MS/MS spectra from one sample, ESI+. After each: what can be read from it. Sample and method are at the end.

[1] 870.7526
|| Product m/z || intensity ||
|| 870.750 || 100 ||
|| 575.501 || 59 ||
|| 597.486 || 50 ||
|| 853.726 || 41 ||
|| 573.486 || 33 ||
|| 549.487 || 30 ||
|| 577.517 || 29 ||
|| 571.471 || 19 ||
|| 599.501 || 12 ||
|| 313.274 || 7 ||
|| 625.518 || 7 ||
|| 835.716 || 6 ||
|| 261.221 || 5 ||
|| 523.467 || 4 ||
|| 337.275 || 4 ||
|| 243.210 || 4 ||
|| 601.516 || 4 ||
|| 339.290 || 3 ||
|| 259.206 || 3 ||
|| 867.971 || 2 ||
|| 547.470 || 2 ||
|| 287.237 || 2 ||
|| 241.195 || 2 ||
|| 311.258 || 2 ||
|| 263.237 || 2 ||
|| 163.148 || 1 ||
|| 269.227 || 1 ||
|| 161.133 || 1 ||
[M+NH4]+ of TG 52:5, C55H96O6 (rule-based lipid annotation). Observed at 602 s.
Fragment ions: 243.210 C18H27+; 259.206 C18H27O+; 261.221 C18H29O+; 313.274 C19H37O3+; 337.275 C21H37O3+; 339.290 C21H39O3+; 549.487 C35H65O4+; 571.471 C37H63O4+; 573.486 C37H65O4+; 575.501 C37H67O4+; 577.517 C37H69O4+; 597.486 C39H65O4+; 599.501 C39H67O4+; 601.516 C39H69O4+; 625.518 C41H69O4+; 835.716 C55H95O5+; 853.726 C55H97O6+; 870.750 C55H100NO6+ (precursor)

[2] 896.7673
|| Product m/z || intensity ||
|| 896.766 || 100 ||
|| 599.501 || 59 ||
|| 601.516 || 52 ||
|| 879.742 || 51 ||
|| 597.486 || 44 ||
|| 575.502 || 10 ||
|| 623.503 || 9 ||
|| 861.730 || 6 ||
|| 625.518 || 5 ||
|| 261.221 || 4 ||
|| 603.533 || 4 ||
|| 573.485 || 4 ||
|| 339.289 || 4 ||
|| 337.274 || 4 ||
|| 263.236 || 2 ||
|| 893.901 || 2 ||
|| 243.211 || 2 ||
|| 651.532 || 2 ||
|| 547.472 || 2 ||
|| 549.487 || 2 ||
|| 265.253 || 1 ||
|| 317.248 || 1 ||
triacylglycerol; TG 54:6; C57H98O6; [M+NH4]+. Observed at 602 s.
Fragment ions: 261.221 C18H29O+; 337.274 C21H37O3+; 339.289 C21H39O3+; 573.485 C37H65O4+; 575.502 C37H67O4+; 597.486 C39H65O4+; 599.501 C39H67O4+; 601.516 C39H69O4+; 603.533 C39H71O4+; 623.503 C41H67O4+; 625.518 C41H69O4+; 861.730 C57H97O5+; 879.742 C57H99O6+; 896.766 C57H102NO6+ (precursor)

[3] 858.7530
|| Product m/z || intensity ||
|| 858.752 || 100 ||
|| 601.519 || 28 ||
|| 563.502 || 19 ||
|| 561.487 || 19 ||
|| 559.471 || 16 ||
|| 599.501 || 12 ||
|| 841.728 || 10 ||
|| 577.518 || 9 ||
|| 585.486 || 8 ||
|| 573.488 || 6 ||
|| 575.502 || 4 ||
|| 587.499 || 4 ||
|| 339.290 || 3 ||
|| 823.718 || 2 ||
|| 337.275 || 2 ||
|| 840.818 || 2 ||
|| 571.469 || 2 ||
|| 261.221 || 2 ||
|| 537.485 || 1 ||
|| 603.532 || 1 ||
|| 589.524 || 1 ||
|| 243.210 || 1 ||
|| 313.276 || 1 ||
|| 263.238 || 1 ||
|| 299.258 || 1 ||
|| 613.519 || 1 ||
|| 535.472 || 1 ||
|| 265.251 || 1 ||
[M+NH4]+ of TG 51:4, C54H96O6 (rule-based lipid annotation). Observed at 605 s.
Fragment ions: 261.221 C18H29O+; 337.275 C21H37O3+; 339.290 C21H39O3+; 537.485 C34H65O4+; 559.471 C36H63O4+; 561.487 C36H65O4+; 563.502 C36H67O4+; 571.469 C37H63O4+; 573.488 C37H65O4+; 575.502 C37H67O4+; 577.518 C37H69O4+; 585.486 C38H65O4+; 599.501 C39H67O4+; 601.519 C39H69O4+; 823.718 C54H95O5+; 841.728 C54H97O6+; 858.752 C54H100NO6+ (precursor)

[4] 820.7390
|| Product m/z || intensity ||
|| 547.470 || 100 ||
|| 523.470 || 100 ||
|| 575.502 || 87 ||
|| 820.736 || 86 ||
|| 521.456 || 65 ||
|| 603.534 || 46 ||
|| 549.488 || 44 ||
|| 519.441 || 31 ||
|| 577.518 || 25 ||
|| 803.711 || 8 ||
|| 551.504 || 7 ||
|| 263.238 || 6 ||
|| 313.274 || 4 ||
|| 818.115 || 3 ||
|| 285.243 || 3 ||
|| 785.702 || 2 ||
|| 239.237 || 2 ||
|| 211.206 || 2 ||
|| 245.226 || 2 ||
Lipid: TG 48:2 (C51H94O6, [M+NH4]+). Sum composition; the individual chains are not resolved. Observed at 607 s.
Fragment ions: 263.238 C18H31O+; 519.441 C33H59O4+; 521.456 C33H61O4+; 523.470 C33H63O4+; 547.470 C35H63O4+; 549.488 C35H65O4+; 551.504 C35H67O4+; 575.502 C37H67O4+; 577.518 C37H69O4+; 603.534 C39H71O4+; 803.711 C51H95O6+; 820.736 C51H98NO6+ (precursor)

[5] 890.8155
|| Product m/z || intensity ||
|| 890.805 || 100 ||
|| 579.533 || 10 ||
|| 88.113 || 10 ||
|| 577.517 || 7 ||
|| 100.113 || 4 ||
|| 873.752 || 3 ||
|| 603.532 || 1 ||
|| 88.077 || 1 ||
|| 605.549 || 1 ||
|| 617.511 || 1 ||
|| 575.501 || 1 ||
Ion formula C56H108NO6+; adduct and structure open. Observed at 608 s.
Fragment ions: 575.501 C37H67O4+; 577.517 C37H69O4+; 579.533 C37H71O4+; 603.532 C39H71O4+; 605.549 C39H73O4+

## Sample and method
Source: Homo sapiens
Study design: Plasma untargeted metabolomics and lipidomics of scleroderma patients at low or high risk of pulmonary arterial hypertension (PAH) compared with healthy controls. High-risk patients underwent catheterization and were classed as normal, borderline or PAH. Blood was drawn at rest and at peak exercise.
Material: plasma
Clinical group: healthy control
Treatment: peak exercise
Method: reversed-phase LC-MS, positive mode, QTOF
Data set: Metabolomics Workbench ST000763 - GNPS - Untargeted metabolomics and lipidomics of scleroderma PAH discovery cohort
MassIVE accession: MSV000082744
